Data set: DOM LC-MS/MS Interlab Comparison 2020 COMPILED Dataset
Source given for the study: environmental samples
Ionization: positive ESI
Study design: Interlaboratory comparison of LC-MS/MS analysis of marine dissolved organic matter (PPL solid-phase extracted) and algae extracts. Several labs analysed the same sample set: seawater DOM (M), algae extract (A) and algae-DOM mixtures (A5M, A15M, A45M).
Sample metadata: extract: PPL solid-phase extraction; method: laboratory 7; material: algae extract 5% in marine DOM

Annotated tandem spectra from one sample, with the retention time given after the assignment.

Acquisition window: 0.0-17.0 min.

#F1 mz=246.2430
55.0549, 1 C4H7+; 56.0502, 1 C3H6N+; 57.0706, 2 C4H9+; 62.0608, 1 C2H8NO+; 69.0706, 2 C5H9+; 70.0658, 2 C4H8N+; 71.0863, 1 C5H11+; 74.0607, 23 C3H8NO+; 83.0860, 2 C6H11+; 88.0762, 5 C4H10NO+; 97.1017, 2 C7H13+; 102.0918, 1 C5H12NO+; 106.0866, 4 C4H12NO2+; 133.1013, 1; 151.1120, 3; 169.1225, 1; 179.1067, 6; 211.1332, 1; 215.1280, 2; 228.2323, 13 C14H30NO+; 229.1429, 1; 246.2429, 100 C14H32NO2+ (precursor)
-> Ion C14H32NO2+, likely [M+H]+ of C14H31NO2; structure open. Likely class: Organonitrogen compounds. Confidence 0.90. Eluted at 7.4 min.
Structure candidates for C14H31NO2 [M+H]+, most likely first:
2-(2-hydroxyethylamino)dodecan-1-ol, CCCCCCCCCCC(CO)NCCO: 0.34
1-(2-hydroxyethylamino)dodecan-2-ol, CCCCCCCCCCC(O)CNCCO: 0.09
not listed: 0.57

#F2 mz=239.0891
83.0497, 4 C5H7O+; 105.0701, 4 C8H9+; 107.0861, 5 C8H11+; 109.0653, 4 C7H9O+; 111.0444, 25 C6H7O2+; 119.0860, 5 C9H11+; 123.0806, 4 C8H11O+; 133.0652, 4 C9H9O+; 137.0599, 4 C8H9O2+; 147.0805, 5 C10H11O+; 151.0753, 6 C9H11O2+; 161.0963, 5; 165.0911, 6 C10H13O2+; 175.0754, 7; 179.0702, 14 C10H11O3+; 179.1058, 6; 193.0859, 12; 193.1215, 5; 197.0803, 9; 211.0958, 6; 221.1152, 7; 239.0885, 100 C10H16NaO5+ (precursor)
-> Ion formula C10H16NaO5+; adduct and structure open. Another ion of the same compound would help confirm this. Confidence 0.98. Eluted at 4.5 min.

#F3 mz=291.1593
143.0859, 21 C11H11+; 157.1014, 27 C12H13+; 171.0805, 20 C12H11O+; 171.1171, 29 C13H15+; 175.1120, 19 C12H15O+; 185.0964, 23 C13H13O+; 185.1326, 26 C14H17+; 189.0911, 25 C12H13O2+; 189.1277, 19 C13H17O+; 199.1120, 19 C14H15O+; 203.1069, 28 C13H15O2+; 213.0918, 22 C14H13O2+; 213.1274, 27 C15H17O+; 217.0860, 22 C13H13O3+; 217.1221, 28 C14H17O2+; 231.1014, 49 C14H15O3+; 231.1380, 48 C15H19O2+; 245.1540, 32 C16H21O2+; 259.0962, 19; 259.1329, 18 C16H19O3+; 273.1486, 34 C17H21O3+; 291.1586, 100 C17H23O4+ (precursor)
-> Ion formula C17H23O4+; adduct and structure open. Confidence 1.00. Eluted at 7.7 min.

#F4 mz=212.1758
70.0658, 3; 109.1016, 2; 114.0551, 3; 138.0914, 4 C8H12NO+; 152.1071, 5 C9H14NO+; 152.1434, 42 C10H18N+; 170.1540, 100 C10H20NO+; 180.1019, 4; 212.1759, 85 C11H22N3O+ (precursor)
-> Ion C11H22N3O+, likely [M+H]+ of C11H21N3O; structure open. Confidence 0.80. Eluted at 5.5 min.

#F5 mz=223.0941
81.0705, 3 C6H9+; 95.0496, 3 C6H7O+; 97.0652, 8 C6H9O+; 107.0859, 4 C8H11+; 109.0651, 21 C7H9O+; 119.0859, 4 C9H11+; 121.0650, 3 C8H9O+; 121.1014, 5 C9H13+; 133.1012, 3; 135.0806, 5 C9H11O+; 135.1169, 9; 145.1012, 4; 149.0601, 3 C9H9O2+; 149.0963, 4 C10H13O+; 159.1169, 7; 163.0753, 7 C10H11O2+; 163.1118, 12; 177.0909, 5; 177.1271, 8; 187.1117, 5; 205.1215, 12; 223.0941, 100 C10H16NaO4+ (precursor)
-> Ion C10H16NaO4+, likely [M+Na]+ of C10H16O4; structure open. Confidence 0.93. Eluted at 4.4 min.

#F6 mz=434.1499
81.0705, 16 C6H9+; 83.0862, 5 C6H11+; 84.0814, 8 C5H10N+; 102.0668, 5 C3H8N3O+; 109.0651, 9 C7H9O+; 121.0889, 17; 126.0918, 5 C7H12NO+; 131.0859, 10 C10H11+; 148.1124, 13 C10H14N+; 155.0259, 18; 159.0807, 32; 160.0884, 10 C6H11FN3O+; 161.0959, 5; 167.0619, 13; 187.0754, 10; 195.0573, 100; 223.0522, 37 C10H8FN2O3+; 231.0339, 5 C7H5F2N4O3+; 259.0293, 6; 380.1609, 6; 398.1704, 5; 416.1360, 18
-> Formula C17H17F2N9O3 ([M+H]+), rings plus double bonds: 13. No structure assigned. Eluted at 7.6 min.

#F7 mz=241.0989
93.0703, 11 C7H9+; 107.0859, 15 C8H11+; 119.0858, 9 C9H11+; 121.0650, 14 C8H9O+; 121.1014, 30 C9H13+; 123.0806, 9 C8H11O+; 135.0806, 18 C9H11O+; 135.1169, 53 C10H15+; 137.0961, 9 C9H13O+; 145.1014, 15 C11H13+; 159.1171, 16 C12H15+; 163.1119, 33 C11H15O+; 177.1277, 11 C12H17O+; 181.0856, 11; 181.1223, 9 C11H17O2+; 187.1118, 13 C13H15O+; 191.1067, 17 C12H15O2+; 205.1224, 17 C13H17O2+; 209.1168, 10; 223.0884, 14 C13H16ClO+; 227.1279, 19; 241.0986, 100 C13H18ClO2+ (precursor)
-> Ion formula C13H18ClO2+; adduct and structure open. Confidence 0.99. Eluted at 8.0 min.

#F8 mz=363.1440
157.1013, 13 C12H13+; 185.0959, 13 C13H13O+; 197.0963, 13 C14H13O+; 199.1122, 12 C14H15O+; 201.0908, 14 C13H13O2+; 211.1117, 12 C15H15O+; 213.0915, 13 C14H13O2+; 215.1064, 17 C14H15O2+; 225.0917, 12 C15H13O2+; 229.1218, 15; 239.1069, 16 C16H15O2+; 243.1018, 18 C15H15O3+; 257.0791, 12; 257.1175, 22 C16H17O3+; 271.1328, 19 C17H19O3+; 285.1132, 19 C17H17O4+; 299.1281, 22 C18H19O4+; 303.1252, 19; 317.1397, 25 C18H21O5+; 331.1239, 16; 345.1353, 27 C19H21O6+; 363.1452, 100 C19H23O7+ (precursor)
-> Ion C19H23O7+, likely [M+H]+ of C19H22O7; structure open. Confidence 0.92. Eluted at 5.1 min.
Structure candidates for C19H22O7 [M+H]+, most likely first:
Nagilactone C, CC(C)c1oc(=O)cc2c1C(O)C1OC(=O)C3(C)C(O)C4OC4C2(C)C13: 0.12
not listed: 0.88

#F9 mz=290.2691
55.0550, 3 C4H7+; 57.0701, 1; 69.0705, 8 C5H9+; 70.0658, 1; 83.0861, 5 C6H11+; 88.0762, 4 C4H10NO+; 97.1017, 4 C7H13+; 102.0916, 1; 106.0867, 16 C4H12NO2+; 111.1172, 1; 118.0866, 15 C5H12NO2+; 123.0808, 2; 136.0620, 1; 141.0913, 3 C8H13O2+; 155.0699, 1; 187.0960, 1; 230.0830, 1; 230.1193, 2; 244.1388, 1; 254.2474, 2; 272.2584, 42 C16H34NO2+; 290.2691, 100 C16H36NO3+ (precursor)
-> Ion formula C16H36NO3+; adduct and structure open. Confidence 0.99. Eluted at 6.5 min.

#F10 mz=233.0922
87.0446, 14 C4H7O2+; 105.0702, 2 C8H9+; 131.0856, 3 C10H11+; 145.0649, 4 C10H9O+; 145.1013, 6 C11H13+; 147.0554, 34 C8H7N2O+; 159.0806, 4 C11H11O+; 159.1169, 5; 161.0713, 4 C9H9N2O+; 173.0601, 4 C11H9O2+; 173.0962, 9; 173.1324, 3; 187.0752, 4; 187.1117, 6; 191.0691, 2; 191.1064, 3; 201.0659, 2 C11H9N2O2+; 205.0852, 3; 205.1216, 3; 215.0816, 5 C12H11N2O2+; 215.1069, 4; 233.0935, 100 C12H13N2O3+ (precursor)
-> Ion C12H13N2O3+, likely [M+H]+ of C12H12N2O3; structure open. Confidence 0.91. Eluted at 5.4 min.
Structure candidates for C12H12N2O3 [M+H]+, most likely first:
methyl 3-(4-oxoquinazolin-3-yl)propanoate, COC(=O)CCn1cnc2ccccc2c1=O: 0.22
not listed: 0.78

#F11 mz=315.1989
55.0550, 8 C4H7+; 61.0114, 5 C2H5S+; 69.0705, 12 C5H9+; 81.0705, 12 C6H9+; 83.0861, 8 C6H11+; 87.0269, 4 C4H7S+; 93.0704, 5 C7H9+; 95.0860, 16 C7H11+; 97.1016, 12 C7H13+; 105.0703, 9 C8H9+; 107.0859, 6 C8H11+; 109.1015, 11 C8H13+; 119.0164, 8 C4H7O2S+; 119.0858, 10 C9H11+; 123.1171, 5 C9H15+; 131.0163, 8 C5H7O2S+; 133.1013, 6 C10H13+; 143.0163, 16 C6H7O2S+; 147.1170, 5 C11H15+; 165.0912, 7 C10H13O2+; 189.1639, 14 C14H21+; 315.1988, 100 C17H31O3S+ (precursor)
-> The ion is best explained as C17H31O3S+. Eluted at 6.1 min.

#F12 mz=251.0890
59.0499, 20 C3H7O+; 117.0913, 3 C6H13O2+; 119.0858, 3 C9H11+; 135.0807, 3 C9H11O+; 145.1014, 4; 149.0600, 3 C9H9O2+; 149.0965, 3 C10H13O+; 159.0805, 3 C11H11O+; 163.0757, 6 C10H11O2+; 163.1115, 3; 173.0958, 3; 177.0912, 6 C11H13O2+; 191.0694, 7 C9H12NaO3+; 191.1061, 5; 205.0435, 6; 205.0851, 6 C10H14NaO3+; 205.1213, 6; 206.1182, 5; 219.0782, 14; 233.0792, 3 C11H14NaO4+; 233.1140, 5; 251.0885, 100 C11H16NaO5+ (precursor)
-> Ion formula C11H16NaO5+; adduct and structure open. Another ion of the same compound would help confirm this. Confidence 0.98. Eluted at 4.4 min.

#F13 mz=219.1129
102.0554, 3 C4H8NO2+; 105.0703, 3 C8H9+; 117.0703, 3 C9H9+; 119.0858, 4 C9H11+; 131.0857, 7 C10H11+; 135.0803, 2 C9H11O+; 145.0649, 5 C10H9O+; 145.1014, 9 C11H13+; 149.0602, 3 C9H9O2+; 149.0961, 3 C10H13O+; 159.0804, 13 C11H11O+; 159.0919, 6 C10H11N2+; 159.1169, 6; 163.0755, 4 C10H11O2+; 173.0596, 4 C11H9O2+; 173.0963, 11; 173.1322, 3; 177.0907, 6 C11H13O2+; 191.0699, 4; 191.1059, 6; 201.0903, 5; 219.1145, 100 C12H15N2O2+ (precursor)
-> Ion C12H15N2O2+, likely [M+H]+ of C12H14N2O2; structure open. Confidence 0.90. Eluted at 4.4 min.

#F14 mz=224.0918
93.0703, 6 C7H9+; 108.0813, 5 C7H10N+; 122.0603, 16 C7H8NO+; 136.0758, 26 C8H10NO+; 138.0913, 6 C8H12NO+; 150.0547, 9 C8H8NO2+; 151.0754, 5 C9H11O2+; 155.9746, 7; 164.0703, 38 C9H10NO2+; 164.1058, 9; 168.0882, 7; 168.1022, 11 C9H14NO2+; 177.9563, 5; 178.1216, 7; 179.0708, 5 C10H11O3+; 182.0810, 7 C9H12NO3+; 192.0656, 82 C10H10NO3+; 196.0970, 63 C10H14NO3+; 200.9724, 5; 206.1172, 11; 215.1777, 20; 224.0923, 100 C11H14NO4+ (precursor)
-> Ion formula C11H14NO4+; adduct and structure open. Confidence 1.00. Eluted at 4.8 min.

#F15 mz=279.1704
55.0551, 7; 72.0815, 100 C4H10N+; 120.0811, 82 C8H10N+; 121.0653, 3 C8H9O+; 131.0858, 2; 132.1022, 8; 145.1010, 2; 159.0806, 3; 163.0756, 5 C10H11O2+; 173.0961, 4; 177.0906, 2; 180.1020, 98 C10H14NO2+; 191.0704, 2; 191.1070, 2; 201.0904, 3; 215.1065, 3; 219.0631, 2; 219.0988, 5; 219.1506, 3; 233.1155, 4; 261.1139, 3; 279.1707, 9 C15H23N2O3+ (precursor)
-> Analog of Valylphenylalanine (CC(C)C(N)C(O)=NC(Cc1ccccc1)C(=O)O); mass difference +14.0157, +CH2. (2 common, 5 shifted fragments) So [M+H]+ of C15H22N2O3. The formula is firmer than the structure. Eluted at 4.7 min.

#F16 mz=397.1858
107.0858, 71 C8H11+; 109.0652, 88 C7H9O+; 121.1014, 72 C9H13+; 159.0804, 81 C11H11O+; 161.0960, 70 C11H13O+; 171.1171, 69 C13H15+; 173.0964, 77 C12H13O+; 187.1119, 76 C13H15O+; 189.0910, 96 C12H13O2+; 201.0913, 71 C13H13O2+; 217.0857, 83 C13H13O3+; 231.1014, 100 C14H15O3+; 241.1222, 72; 245.1162, 89; 259.0961, 92; 259.1324, 81; 287.0920, 72; 301.1432, 93; 319.1181, 78 C17H19O6+; 319.1515, 82; 337.1265, 74; 379.1800, 92
-> Ion formula C20H29O8+; adduct and structure open. Confidence 0.96. Eluted at 7.0 min.

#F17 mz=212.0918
81.0704, 6 C6H9+; 88.0398, 3; 109.0653, 4; 110.0603, 2; 124.0759, 41 C7H10NO+; 138.0911, 2; 141.0912, 5 C8H13O2+; 152.0702, 13 C8H10NO2+; 152.1061, 2; 156.1021, 25 C8H14NO2+; 180.0639, 2; 180.1016, 3; 184.0970, 100 C9H14NO3+; 194.0271, 3; 194.1172, 3; 212.0919, 49 C10H14NO4+ (precursor)
-> Ion formula C10H14NO4+; adduct and structure open. Confidence 0.99. Eluted at 4.8 min.

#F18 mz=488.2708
59.0499, 19 C3H7O+; 117.0550, 100 C5H9O3+; 161.0811, 10 C7H13O4+; 488.2664, 4 C20H42NO12+ (precursor)
-> Ion C20H42NO12+, likely [M+NH4]+ of C20H38O12; structure open. Likely class: Carboxylic acids and derivatives. Confidence 0.94. Eluted at 5.5 min.
Structure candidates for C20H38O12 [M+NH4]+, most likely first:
COC(=O)COCCOCCOCCOCCOCCOCCOCCOCC(=O)OC: 0.46
O=C(O)CCOCCOCCOCCOCCOCCOCCOCCOCCC(=O)O: 0.08
not listed: 0.46

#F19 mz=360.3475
55.0551, 4 C4H7+; 67.0550, 7 C5H7+; 69.0705, 13 C5H9+; 81.0706, 17 C6H9+; 83.0862, 10 C6H11+; 93.0705, 5 C7H9+; 95.0861, 21 C7H11+; 97.1019, 8 C7H13+; 107.0859, 5 C8H11+; 109.1015, 13 C8H13+; 123.1173, 5 C9H15+; 149.0597, 4; 221.0368, 4; 265.1078, 4; 294.3161, 12 C20H40N+; 300.1289, 4; 306.3156, 7 C21H40N+; 324.3263, 100 C21H42NO+; 342.1388, 4; 342.1731, 4; 342.3369, 55 C21H44NO2+; 360.3474, 53 C21H46NO3+ (precursor)
-> Ion C21H46NO3+, likely [M+H]+ of C21H45NO3; structure open. Confidence 0.95. Eluted at 6.4 min.
